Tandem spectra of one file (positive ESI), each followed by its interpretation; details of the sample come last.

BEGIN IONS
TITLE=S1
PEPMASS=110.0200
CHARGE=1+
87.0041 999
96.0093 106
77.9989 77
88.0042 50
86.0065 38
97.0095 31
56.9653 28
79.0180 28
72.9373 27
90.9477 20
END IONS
Unassigned. It comes off at 175 s.

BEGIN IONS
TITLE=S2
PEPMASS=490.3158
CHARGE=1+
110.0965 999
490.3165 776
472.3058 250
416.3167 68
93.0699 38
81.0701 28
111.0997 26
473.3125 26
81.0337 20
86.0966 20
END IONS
Ion formula C28H44NO6+; adduct and structure open. It comes off at 175 s.
Annotated peaks: 110.0965: C7H12N+ | 416.3167: C26H42NO3+ loss of C2H2O3 | 472.3058: C28H42NO5+ loss of H2O | 490.3165: C28H44NO6+ precursor

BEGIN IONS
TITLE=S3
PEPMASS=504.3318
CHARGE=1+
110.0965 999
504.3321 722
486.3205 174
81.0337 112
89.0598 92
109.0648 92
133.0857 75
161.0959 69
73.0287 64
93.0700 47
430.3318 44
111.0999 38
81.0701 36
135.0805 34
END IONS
Ion formula C29H46NO6+; adduct and structure open. It comes off at 178 s.
Annotated peaks: 73.0287: C3H5O2+ | 81.0337: C5H5O+ | 93.0700: C7H9+ | 109.0648: C7H9O+ | 110.0965: C7H12N+ | 161.0959: C11H13O+ | 430.3318: C27H44NO3+ loss of C2H2O3 | 486.3205: C29H44NO5+ loss of H2O | 504.3321: C29H46NO6+ precursor

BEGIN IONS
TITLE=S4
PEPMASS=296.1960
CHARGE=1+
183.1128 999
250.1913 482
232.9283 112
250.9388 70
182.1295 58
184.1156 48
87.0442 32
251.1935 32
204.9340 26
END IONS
Ion C15H26N3O3+, likely [M+H]+ of C15H25N3O3; structure open. It comes off at 178 s.
Candidates for C15H25N3O3 [M+H]+, with the chance of each: CNC(=O)C1(N2CCCC2C(=O)N2CCCCC2)COC1 0.12 | not listed 0.88
Annotated peaks: 182.1295: C9H16N3O+ | 183.1128: C9H15N2O2+ | 250.1913: C14H24N3O+ loss of CH2O2

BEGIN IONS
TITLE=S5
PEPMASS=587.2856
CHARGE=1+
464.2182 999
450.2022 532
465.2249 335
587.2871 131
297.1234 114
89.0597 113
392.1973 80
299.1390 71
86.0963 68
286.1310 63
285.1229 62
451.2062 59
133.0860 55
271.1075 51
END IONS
Ion C33H39N4O6+, likely [M+H]+ of C33H38N4O6; structure open. It comes off at 179 s.
Candidates for C33H38N4O6 [M+H]+, with the chance of each: C=CC1=C(C)C(Cc2[nH]c(C=c3[nH]c(=CC4=NC(=O)C(C)C4=CC)c(C)c3CCC(=O)O)c(CCC(=O)O)c2C)NC1=O 0.30 | not listed 0.70
Annotated peaks: 86.0963: C5H12N+ | 271.1075: C15H15N2O3+ | 285.1229: C16H17N2O3+ | 297.1234: C17H17N2O3+ | 299.1390: C17H19N2O3+ | 392.1973: C23H26N3O3+ | 450.2022: C25H28N3O5+ | 464.2182: C26H30N3O5+ | 587.2871: C33H39N4O6+ precursor

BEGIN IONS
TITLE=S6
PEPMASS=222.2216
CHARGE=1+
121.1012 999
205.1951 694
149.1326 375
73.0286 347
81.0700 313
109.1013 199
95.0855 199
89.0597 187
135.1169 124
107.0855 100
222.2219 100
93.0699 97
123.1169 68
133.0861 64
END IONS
Ion formula C15H28N+; adduct and structure open. It comes off at 181 s.
Annotated peaks: 81.0700: C6H9+ | 93.0699: C7H9+ | 95.0855: C7H11+ | 107.0855: C8H11+ | 109.1013: C8H13+ | 121.1012: C9H13+ | 123.1169: C9H15+ loss of C6H13N | 135.1169: C10H15+ loss of C5H13N | 149.1326: C11H17+ loss of C4H11N | 205.1951: C15H25+ loss of NH3 | 222.2219: C15H28N+ precursor

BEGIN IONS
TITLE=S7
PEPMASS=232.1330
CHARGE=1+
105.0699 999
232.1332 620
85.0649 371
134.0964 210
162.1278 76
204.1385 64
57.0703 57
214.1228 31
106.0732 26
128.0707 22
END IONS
Ion formula C14H18NO2+; adduct and structure open. It comes off at 184 s.
Annotated peaks: 57.0703: C4H9+ | 85.0649: C5H9O+ | 105.0699: C8H9+ | 134.0964: C9H12N+ loss of C5H6O2 | 162.1278: C11H16N+ loss of C3H2O2 | 204.1385: C13H18NO+ loss of CO | 232.1332: C14H18NO2+ precursor

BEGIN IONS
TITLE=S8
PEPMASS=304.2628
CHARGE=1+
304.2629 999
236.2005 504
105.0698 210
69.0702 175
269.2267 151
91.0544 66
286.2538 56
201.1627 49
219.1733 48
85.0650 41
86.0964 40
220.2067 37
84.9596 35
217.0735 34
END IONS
Ion formula C20H34NO+; adduct and structure open. It comes off at 185 s.
Annotated peaks: 69.0702: C5H9+ | 85.0650: C5H9O+ | 86.0964: C5H12N+ | 91.0544: C7H7+ | 105.0698: C8H9+ | 201.1627: C15H21+ | 219.1733: C15H23O+ loss of C5H11N | 220.2067: C15H26N+ loss of C5H8O | 236.2005: C15H26NO+ loss of C5H8 | 269.2267: C20H29+ loss of H2O + NH3 | 286.2538: C20H32N+ loss of H2O | 304.2629: C20H34NO+ precursor

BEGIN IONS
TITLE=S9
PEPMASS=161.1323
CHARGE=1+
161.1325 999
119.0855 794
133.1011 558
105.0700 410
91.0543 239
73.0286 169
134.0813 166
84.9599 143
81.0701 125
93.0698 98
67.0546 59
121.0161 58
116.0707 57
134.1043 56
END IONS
Ion formula C12H17+; adduct and structure open. Possibly formed in the source. It comes off at 187 s.
Annotated peaks: 67.0546: C5H7+ loss of C7H10 | 81.0701: C6H9+ loss of C6H8 | 91.0543: C7H7+ loss of C5H10 | 93.0698: C7H9+ loss of C5H8 | 105.0700: C8H9+ loss of C4H8 | 119.0855: C9H11+ loss of C3H6 | 133.1011: C10H13+ loss of C2H4 | 161.1325: C12H17+ precursor

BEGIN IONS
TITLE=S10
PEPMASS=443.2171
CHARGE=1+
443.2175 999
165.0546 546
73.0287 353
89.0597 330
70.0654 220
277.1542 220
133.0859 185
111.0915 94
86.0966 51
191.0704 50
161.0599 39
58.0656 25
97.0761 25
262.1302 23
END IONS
Ion formula C24H31N2O6+; adduct and structure open. It comes off at 188 s.
Annotated peaks: 58.0656: C3H8N+ | 70.0654: C4H8N+ | 73.0287: C3H5O2+ | 86.0966: C5H12N+ | 97.0761: C5H9N2+ | 111.0915: C6H11N2+ | 161.0599: C10H9O2+ | 165.0546: C9H9O3+ | 191.0704: C11H11O3+ | 277.1542: C15H21N2O3+ | 443.2175: C24H31N2O6+ precursor

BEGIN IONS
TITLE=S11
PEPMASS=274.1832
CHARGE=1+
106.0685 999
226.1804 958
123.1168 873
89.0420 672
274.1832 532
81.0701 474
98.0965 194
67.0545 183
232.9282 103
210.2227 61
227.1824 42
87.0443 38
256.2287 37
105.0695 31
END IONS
Ion formula C14H28NO2S+; adduct and structure open. It comes off at 190 s.
Annotated peaks: 67.0545: C5H7+ | 81.0701: C6H9+ | 89.0420: C4H9S+ | 98.0965: C6H12N+ | 106.0685: C4H12NS+ | 123.1168: C9H15+ | 210.2227: C14H28N+ loss of O2S | 226.1804: C13H24NO2+ loss of CH4S | 274.1832: C14H28NO2S+ precursor

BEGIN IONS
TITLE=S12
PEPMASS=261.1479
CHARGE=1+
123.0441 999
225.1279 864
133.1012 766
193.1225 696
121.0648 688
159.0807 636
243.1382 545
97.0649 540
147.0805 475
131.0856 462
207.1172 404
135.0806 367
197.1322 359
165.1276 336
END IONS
Ion formula C16H21O3+; adduct and structure open. It comes off at 191 s.
Annotated peaks: 97.0649: C6H9O+ | 121.0648: C8H9O+ | 123.0441: C7H7O2+ | 131.0856: C10H11+ | 133.1012: C10H13+ | 135.0806: C9H11O+ | 147.0805: C10H11O+ | 159.0807: C11H11O+ | 165.1276: C11H17O+ loss of C5H4O2 | 193.1225: C12H17O2+ loss of C4H4O | 197.1322: C15H17+ loss of CH2O2 + H2O | 207.1172: C16H15+ loss of 3 H2O | 225.1279: C16H17O+ loss of 2 H2O | 243.1382: C16H19O2+ loss of H2O

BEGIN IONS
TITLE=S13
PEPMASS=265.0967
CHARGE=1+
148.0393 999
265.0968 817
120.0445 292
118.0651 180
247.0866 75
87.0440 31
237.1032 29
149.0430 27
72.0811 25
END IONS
Ion C16H13N2O2+, likely [M+H]+ of C16H12N2O2; structure open. It comes off at 192 s.
Candidates for C16H12N2O2 [M+H]+, with the chance of each: O=C1Nc2ccccc2C(=O)N2c3ccccc3CC12 0.45 | 2-hydroxy-2-(1H-indol-3-yl)-1H-indol-3-one, O=C1c2ccccc2NC1(O)c1c[nH]c2ccccc12 0.04 | not listed 0.51
Annotated peaks: 118.0651: C8H8N+ | 120.0445: C7H6NO+ | 148.0393: C8H6NO2+ | 247.0866: C16H11N2O+ loss of H2O | 265.0968: C16H13N2O2+ precursor

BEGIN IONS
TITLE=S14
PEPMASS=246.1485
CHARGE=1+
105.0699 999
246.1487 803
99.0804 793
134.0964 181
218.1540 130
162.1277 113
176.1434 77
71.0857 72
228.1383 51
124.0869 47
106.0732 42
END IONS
Ion formula C15H20NO2+; adduct and structure open. It comes off at 199 s.
Annotated peaks: 71.0857: C5H11+ | 99.0804: C6H11O+ | 105.0699: C8H9+ | 134.0964: C9H12N+ | 162.1277: C11H16N+ loss of C4H4O2 | 176.1434: C12H18N+ loss of C3H2O2 | 218.1540: C14H20NO+ loss of CO | 228.1383: C15H18NO+ loss of H2O | 246.1487: C15H20NO2+ precursor

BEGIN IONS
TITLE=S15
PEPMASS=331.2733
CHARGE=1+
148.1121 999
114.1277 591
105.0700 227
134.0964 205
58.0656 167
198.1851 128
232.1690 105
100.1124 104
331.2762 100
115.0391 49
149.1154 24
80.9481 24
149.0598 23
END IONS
Ion C21H35N2O+, likely [M+H]+ of C21H34N2O; structure open. It comes off at 200 s.
Candidates for C21H34N2O [M+H]+, with the chance of each: CCN1CC(C)(C)OC2(CCCN(CCc3ccccc3)CC2)C1 0.17 | CC(C)N1CC(C)(C)OC2(CCN(CCc3ccccc3)CC2)C1 0.03 | not listed 0.80
Annotated peaks: 58.0656: C3H8N+ | 100.1124: C6H14N+ | 105.0700: C8H9+ | 114.1277: C7H16N+ | 134.0964: C9H12N+ | 148.1121: C10H14N+ | 198.1851: C12H24NO+ | 232.1690: C15H22NO+ loss of C6H13N | 331.2762: C21H35N2O+ precursor

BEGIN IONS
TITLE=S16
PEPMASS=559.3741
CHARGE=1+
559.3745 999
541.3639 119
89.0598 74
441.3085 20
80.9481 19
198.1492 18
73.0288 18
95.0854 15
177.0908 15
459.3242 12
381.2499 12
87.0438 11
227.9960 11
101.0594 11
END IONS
C32H51N2O6+ fits the precursor and fragments; [M+H]+ of C32H50N2O6. Structure not assigned. It comes off at 201 s.
Annotated peaks: 73.0288: C3H5O2+ | 87.0438: C4H7O2+ | 95.0854: C7H11+ | 101.0594: C5H9O2+ | 177.0908: C11H13O2+ | 198.1492: C11H20NO2+ | 381.2499: C21H35NO5+• | 441.3085: C24H43NO6+• | 459.3242: C27H43N2O4+ | 541.3639: C32H49N2O5+ loss of H2O | 559.3745: C32H51N2O6+ precursor

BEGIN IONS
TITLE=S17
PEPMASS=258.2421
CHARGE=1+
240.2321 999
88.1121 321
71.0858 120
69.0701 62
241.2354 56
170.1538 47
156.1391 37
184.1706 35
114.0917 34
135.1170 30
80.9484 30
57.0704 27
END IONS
Ion C15H32NO2+, likely [M+H]+ of C15H31NO2; structure open. It comes off at 206 s.
Candidates for C15H31NO2 [M+H]+, with the chance of each: 3-hydroxydecanoyl amylamine, CCCCCCCC(O)CC(=O)NCCCCC 0.27 | not listed 0.73
Annotated peaks: 69.0701: C5H9+ | 71.0858: C5H11+ | 88.1121: C5H14N+ | 170.1538: C10H20NO+ loss of C5H12O | 240.2321: C15H30NO+ loss of H2O

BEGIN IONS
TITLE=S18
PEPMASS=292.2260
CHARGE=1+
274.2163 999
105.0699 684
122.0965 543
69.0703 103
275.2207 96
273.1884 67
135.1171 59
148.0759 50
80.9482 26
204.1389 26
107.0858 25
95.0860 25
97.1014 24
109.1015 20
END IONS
Ion C18H30NO2+, likely [M+H]+ of C18H29NO2; structure open. It comes off at 207 s.
Annotated peaks: 69.0703: C5H9+ | 105.0699: C8H9+ | 122.0965: C8H12N+ | 135.1171: C10H15+ | 148.0759: C9H10NO+ | 274.2163: C18H28NO+ loss of H2O

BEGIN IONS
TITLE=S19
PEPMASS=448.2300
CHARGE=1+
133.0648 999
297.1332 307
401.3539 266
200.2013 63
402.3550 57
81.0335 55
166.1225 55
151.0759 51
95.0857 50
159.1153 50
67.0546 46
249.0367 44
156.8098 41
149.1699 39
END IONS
Ion C24H34NO7+, likely [M+NH4]+ of C24H30O7; structure open. It comes off at 220 s.
Annotated peaks: 67.0546: C5H7+ | 81.0335: C5H5O+ | 95.0857: C7H11+ | 133.0648: C9H9O+ | 151.0759: C9H11O2+ | 166.1225: C10H16NO+ | 200.2013: C12H26NO+ | 297.1332: C15H21O6+

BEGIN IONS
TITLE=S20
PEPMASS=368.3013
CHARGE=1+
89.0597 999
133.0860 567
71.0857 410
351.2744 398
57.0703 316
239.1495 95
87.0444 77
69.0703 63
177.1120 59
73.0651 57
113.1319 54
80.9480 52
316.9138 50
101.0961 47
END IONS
Ion C18H42NO6+, likely [M+NH4]+ of C18H38O6; structure open. It comes off at 231 s.
Candidates for C18H38O6 [M+NH4]+, with the chance of each: 3,6,9,12,15-Pentaoxatricosan-1-ol, CCCCCCCCOCCOCCOCCOCCOCCO 0.29 | CCC(C)CCCCOCCOCCOCCOCCOCCO 0.11 | not listed 0.60
Annotated peaks: 57.0703: C4H9+ | 69.0703: C5H9+ | 71.0857: C5H11+ | 73.0651: C4H9O+ | 87.0444: C4H7O2+ | 89.0597: C4H9O2+ | 101.0961: C6H13O+ | 113.1319: C8H17+ | 133.0860: C6H13O3+ | 177.1120: C8H17O4+ | 239.1495: C10H23O6+ | 351.2744: C18H39O6+ loss of NH3

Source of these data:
Source given for the study: environmental samples
Instrument: Q Exactive
Preparation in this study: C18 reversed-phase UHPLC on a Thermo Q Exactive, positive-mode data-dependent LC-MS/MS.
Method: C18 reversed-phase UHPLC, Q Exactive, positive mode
Project: EMP 500 Metabolomics
